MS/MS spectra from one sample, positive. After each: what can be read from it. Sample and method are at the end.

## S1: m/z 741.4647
(83.084 30) | (95.085 34) | (97.102 32) | (118.086 25) | (121.102 43) "C9H13+" | (135.118 40) | (171.138 113) "C10H19O2+" | (176.992 42) "C3H7NaO5P+" | (195.003 999) "C3H9NaO6P+" | (196.007 36) | (237.221 34) | (547.472 35) | (741.465 547) "C38H71NaO10P+ (precursor)"
Assignment: Likely formula C38H71O10P ([M+Na]+, ion C38H71NaO10P+). Likely class: Glycerophospholipids. Elutes at 1146 s.

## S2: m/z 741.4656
(81.070 32) | (83.085 22) | (95.085 31) | (97.102 28) | (118.088 34) | (121.101 29) | (123.117 27) | (171.138 73) "C10H19O2+" | (176.993 46) "C3H7NaO5P+" | (195.003 999) "C3H9NaO6P+" | (196.007 30) | (237.220 28) | (741.465 552) "C38H71NaO10P+ (precursor)"
Assignment: Likely formula C38H71O10P ([M+Na]+, ion C38H71NaO10P+). Likely class: Glycerophospholipids. Elutes at 1147 s.

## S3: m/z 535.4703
(67.053 42) "C5H7+" | (69.071 65) "C5H9+" | (71.085 45) "C5H11+" | (81.070 202) "C6H9+" | (83.086 127) "C6H11+" | (85.102 107) "C6H13+" | (93.071 67) "C7H9+" | (95.086 341) "C7H11+" | (97.102 57) "C7H13+" | (107.085 71) "C8H11+" | (109.101 95) "C8H13+" | (121.102 111) | (135.118 94) "C10H15+" | (535.473 999) "C34H63O4+ (precursor)"
Assignment: Best ion formula, uncertain: C34H63O4+. Elutes at 1156 s.

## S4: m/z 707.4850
(69.069 47) "C5H9+" | (81.070 132) "C6H9+" | (83.086 100) "C6H11+" | (85.101 71) "C6H13+" | (93.070 38) | (95.086 227) "C7H11+" | (97.101 115) "C7H13+" | (107.086 42) "C8H11+" | (109.101 145) "C8H13+" | (111.117 60) "C8H15+" | (121.101 69) "C9H13+" | (123.117 96) "C9H15+" | (135.117 95) "C10H15+" | (137.132 64) "C10H17+" | (219.212 39) | (225.222 63) "C15H29O+" | (237.221 60) "C16H29O+" | (299.259 73) "C18H35O3+" | (311.259 70) "C19H35O3+" | (535.473 999) "C34H63O4+" | (536.476 370) | (537.480 80)
Assignment: Likely formula C37H71O10P ([M+H]+, ion C37H72O10P+). Likely class: Glycerophospholipids. Elutes at 1158 s.

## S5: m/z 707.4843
(69.070 48) "C5H9+" | (71.085 60) "C5H11+" | (81.069 147) "C6H9+" | (83.085 119) "C6H11+" | (85.101 93) "C6H13+" | (93.070 44) "C7H9+" | (95.086 226) "C7H11+" | (97.101 98) "C7H13+" | (109.101 135) "C8H13+" | (111.116 62) "C8H15+" | (121.101 93) "C9H13+" | (123.117 111) "C9H15+" | (135.117 90) "C10H15+" | (137.133 58) "C10H17+" | (219.211 41) "C16H27+" | (225.221 79) "C15H29O+" | (237.221 51) "C16H29O+" | (299.259 47) "C18H35O3+" | (311.259 69) "C19H35O3+" | (535.472 999) "C34H63O4+" | (536.475 332) | (537.479 58)
Assignment: Likely formula C37H71O10P ([M+H]+, ion C37H72O10P+). Likely class: Glycerophospholipids. Elutes at 1159 s.

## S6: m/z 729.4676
(83.085 42) "C6H11+" | (95.086 56) "C7H11+" | (176.993 45) "C3H7NaO5P+" | (195.003 999) "C3H9NaO6P+" | (237.222 33) | (280.263 58) | (561.485 50) "C34H66NaO4+" | (729.466 472) "C37H71NaO10P+ (precursor)"
Assignment: Likely formula C37H71O10P ([M+Na]+, ion C37H71NaO10P+). Likely class: Glycerophospholipids. Elutes at 1163 s.

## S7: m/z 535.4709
(67.054 45) "C5H7+" | (69.069 70) "C5H9+" | (71.085 58) "C5H11+" | (79.054 60) "C6H7+" | (81.069 204) "C6H9+" | (83.085 171) "C6H11+" | (85.101 77) "C6H13+" | (93.070 93) "C7H9+" | (95.085 327) "C7H11+" | (96.089 25) | (97.101 88) "C7H13+" | (107.086 64) "C8H11+" | (109.101 132) "C8H13+" | (111.118 21) | (121.101 107) "C9H13+" | (123.117 58) "C9H15+" | (135.117 61) "C10H15+" | (137.132 23) "C10H17+" | (149.133 27) "C11H17+" | (225.220 23) | (237.220 26) "C16H29O+" | (535.472 999) "C34H63O4+ (precursor)"
Assignment: Composition C34H63O4+; not identified further. Elutes at 1170 s.

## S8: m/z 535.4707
(67.054 24) "C5H7+" | (69.069 26) "C5H9+" | (71.085 29) "C5H11+" | (79.054 31) "C6H7+" | (81.070 114) "C6H9+" | (83.085 86) "C6H11+" | (85.101 52) "C6H13+" | (93.069 65) "C7H9+" | (95.086 179) "C7H11+" | (97.101 43) "C7H13+" | (107.086 41) "C8H11+" | (109.101 99) "C8H13+" | (121.101 82) "C9H13+" | (123.116 48) "C9H15+" | (135.117 50) "C10H15+" | (225.221 29) "C15H29O+" | (237.223 28) | (535.472 999) "C34H63O4+ (precursor)"
Assignment: Composition C34H63O4+; not identified further. Likely class: Glycerolipids. Elutes at 1172 s.

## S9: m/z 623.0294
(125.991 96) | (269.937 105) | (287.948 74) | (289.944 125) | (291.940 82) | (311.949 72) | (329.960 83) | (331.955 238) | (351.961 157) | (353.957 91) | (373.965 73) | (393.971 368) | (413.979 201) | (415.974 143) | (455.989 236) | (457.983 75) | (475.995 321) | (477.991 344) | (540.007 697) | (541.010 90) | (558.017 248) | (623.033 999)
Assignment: No annotation. Elutes at 1172 s.

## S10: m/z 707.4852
(69.070 45) "C5H9+" | (71.086 60) "C5H11+" | (81.070 106) "C6H9+" | (83.085 90) "C6H11+" | (85.101 76) "C6H13+" | (95.085 150) "C7H11+" | (97.101 103) "C7H13+" | (109.101 138) "C8H13+" | (111.117 42) "C8H15+" | (121.101 76) "C9H13+" | (123.117 69) "C9H15+" | (135.117 80) "C10H15+" | (137.132 34) | (149.132 35) | (219.210 35) | (225.221 72) "C15H29O+" | (237.222 58) "C16H29O+" | (299.259 66) "C18H35O3+" | (311.259 67) "C19H35O3+" | (535.472 999) "C34H63O4+" | (536.475 330) | (537.481 50)
Assignment: Likely formula C37H71O10P ([M+H]+, ion C37H72O10P+). Likely class: Glycerophospholipids. Elutes at 1173 s.

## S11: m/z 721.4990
(67.054 36) | (69.069 44) "C5H9+" | (81.070 127) "C6H9+" | (83.085 124) "C6H11+" | (85.101 65) "C6H13+" | (95.086 211) "C7H11+" | (97.102 106) "C7H13+" | (107.085 40) "C8H11+" | (109.101 147) "C8H13+" | (111.117 57) "C8H15+" | (121.101 81) "C9H13+" | (123.117 78) "C9H15+" | (135.117 91) "C10H15+" | (137.132 58) "C10H17+" | (149.132 48) "C11H17+" | (237.222 97) "C16H29O+" | (305.245 41) | (311.259 142) "C19H35O3+" | (313.274 81) "C19H37O3+" | (549.488 999) "C35H65O4+" | (550.492 336) | (551.495 79)
Assignment: Likely formula C38H73O10P ([M+H]+, ion C38H74O10P+). Likely class: Glycerophospholipids. Elutes at 1177 s.

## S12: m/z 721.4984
(69.070 49) "C5H9+" | (71.085 34) | (81.070 104) "C6H9+" | (83.086 104) "C6H11+" | (85.101 51) "C6H13+" | (93.070 34) | (95.086 191) "C7H11+" | (97.101 99) "C7H13+" | (109.101 145) "C8H13+" | (111.117 56) "C8H15+" | (121.101 76) "C9H13+" | (123.117 76) "C9H15+" | (135.117 78) "C10H15+" | (137.133 58) "C10H17+" | (219.211 34) | (237.221 73) "C16H29O+" | (239.239 31) | (311.258 95) "C19H35O3+" | (313.272 77) "C19H37O3+" | (549.487 999) "C35H65O4+" | (550.491 335) | (551.495 65)
Assignment: Likely formula C38H73O10P ([M+H]+, ion C38H74O10P+). Likely class: Glycerophospholipids. Elutes at 1179 s.

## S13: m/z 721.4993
(69.070 42) "C5H9+" | (81.070 102) "C6H9+" | (83.086 117) "C6H11+" | (85.101 63) "C6H13+" | (95.085 200) "C7H11+" | (97.101 105) "C7H13+" | (107.086 37) | (109.102 126) "C8H13+" | (111.117 54) "C8H15+" | (121.101 68) "C9H13+" | (123.117 87) "C9H15+" | (135.117 79) "C10H15+" | (137.133 51) "C10H17+" | (149.133 40) | (219.211 32) | (237.221 82) "C16H29O+" | (239.236 41) "C16H31O+" | (311.259 94) "C19H35O3+" | (313.274 75) "C19H37O3+" | (549.487 999) "C35H65O4+" | (550.492 360) | (551.495 66)
Assignment: Likely formula C38H73O10P ([M+H]+, ion C38H74O10P+). Likely class: Glycerophospholipids. Elutes at 1180 s.

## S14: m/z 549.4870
(67.054 52) "C5H7+" | (69.070 79) "C5H9+" | (71.086 51) "C5H11+" | (79.054 63) "C6H7+" | (81.070 211) "C6H9+" | (83.085 140) "C6H11+" | (85.101 95) "C6H13+" | (93.070 97) "C7H9+" | (95.085 310) "C7H11+" | (97.065 24) "C6H9O+" | (97.101 99) "C7H13+" | (107.086 60) "C8H11+" | (109.101 150) "C8H13+" | (111.117 28) "C8H15+" | (121.102 95) "C9H13+" | (123.117 72) "C9H15+" | (135.117 77) "C10H15+" | (137.134 28) | (149.132 24) "C11H17+" | (210.186 107) | (547.517 27) | (549.488 999) "C35H65O4+ (precursor)"
Assignment: Best ion formula, uncertain: C35H65O4+. Elutes at 1181 s.

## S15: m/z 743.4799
(81.070 28) | (83.086 29) | (95.085 45) "C7H11+" | (176.993 44) "C3H7NaO5P+" | (195.003 999) "C3H9NaO6P+" | (549.491 39) | (743.483 445) "C38H73NaO10P+ (precursor)"
Assignment: Likely formula C38H73O10P ([M+Na]+, ion C38H73NaO10P+). Likely class: Glycerophospholipids. Elutes at 1183 s.

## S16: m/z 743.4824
(81.070 27) | (95.086 35) | (109.101 34) | (121.101 22) | (176.992 28) | (195.003 999) "C3H9NaO6P+" | (196.006 42) | (549.485 33) | (743.483 526) "C38H73NaO10P+ (precursor)"
Assignment: Likely formula C38H73O10P ([M+Na]+, ion C38H73NaO10P+). Likely class: Glycerophospholipids. Elutes at 1184 s.

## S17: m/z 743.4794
(81.070 41) "C6H9+" | (83.086 24) | (95.085 40) | (97.102 21) | (109.101 23) | (123.116 21) | (176.993 42) "C3H7NaO5P+" | (195.003 999) "C3H9NaO6P+" | (196.006 29) | (237.222 29) | (549.492 36) | (743.482 495) "C38H73NaO10P+ (precursor)"
Assignment: Likely formula C38H73O10P ([M+Na]+, ion C38H73NaO10P+). Likely class: Glycerophospholipids. Elutes at 1186 s.

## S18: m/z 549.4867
(67.054 60) "C5H7+" | (69.069 59) "C5H9+" | (71.085 66) "C5H11+" | (79.054 53) "C6H7+" | (81.069 203) "C6H9+" | (83.085 147) "C6H11+" | (85.101 79) "C6H13+" | (93.070 81) "C7H9+" | (95.085 309) "C7H11+" | (96.089 17) | (97.101 95) "C7H13+" | (107.085 50) "C8H11+" | (109.101 122) "C8H13+" | (111.116 42) "C8H15+" | (121.101 114) "C9H13+" | (123.116 50) "C9H15+" | (135.117 72) "C10H15+" | (137.133 28) "C10H17+" | (149.133 34) "C11H17+" | (237.222 21) "C16H29O+" | (239.238 23) "C16H31O+" | (549.487 999) "C35H65O4+ (precursor)"
Assignment: Composition C35H65O4+; not identified further. Likely class: Glycerolipids. Elutes at 1194 s.

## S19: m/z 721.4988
(69.070 37) | (71.085 54) "C5H11+" | (81.070 123) "C6H9+" | (83.085 120) "C6H11+" | (85.101 81) "C6H13+" | (93.070 31) | (95.086 221) "C7H11+" | (97.101 113) "C7H13+" | (109.101 123) "C8H13+" | (111.116 51) "C8H15+" | (121.101 85) "C9H13+" | (123.117 77) "C9H15+" | (135.117 101) "C10H15+" | (137.132 57) "C10H17+" | (149.133 37) | (237.221 90) "C16H29O+" | (239.236 60) "C16H31O+" | (311.259 118) "C19H35O3+" | (313.274 87) "C19H37O3+" | (549.487 999) "C35H65O4+" | (550.491 352) | (551.493 66)
Assignment: Likely formula C38H73O10P ([M+H]+, ion C38H74O10P+). Likely class: Glycerophospholipids. Elutes at 1194 s.

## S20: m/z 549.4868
(67.054 46) "C5H7+" | (69.069 72) "C5H9+" | (71.085 61) "C5H11+" | (79.054 54) "C6H7+" | (81.070 208) "C6H9+" | (83.085 156) "C6H11+" | (85.101 100) "C6H13+" | (93.069 77) "C7H9+" | (95.085 320) "C7H11+" | (97.101 102) "C7H13+" | (107.086 71) "C8H11+" | (109.101 132) "C8H13+" | (110.105 13) | (111.117 27) "C8H15+" | (121.101 116) "C9H13+" | (122.104 17) | (123.117 63) "C9H15+" | (135.117 89) "C10H15+" | (137.133 24) "C10H17+" | (149.133 32) "C11H17+" | (237.220 29) "C16H29O+" | (549.487 999) "C35H65O4+ (precursor)"
Assignment: Composition C35H65O4+; not identified further. Likely class: Glycerolipids. Elutes at 1195 s.

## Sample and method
Organism or sample type: Pseudoalteromonas
MS platform: impact II
Study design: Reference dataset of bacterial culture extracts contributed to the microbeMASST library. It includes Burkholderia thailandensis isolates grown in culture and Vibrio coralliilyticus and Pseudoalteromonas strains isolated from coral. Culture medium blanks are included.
Sample: material: bacterial culture from coral isolate; extract: dried (lyophilized) material
MassIVE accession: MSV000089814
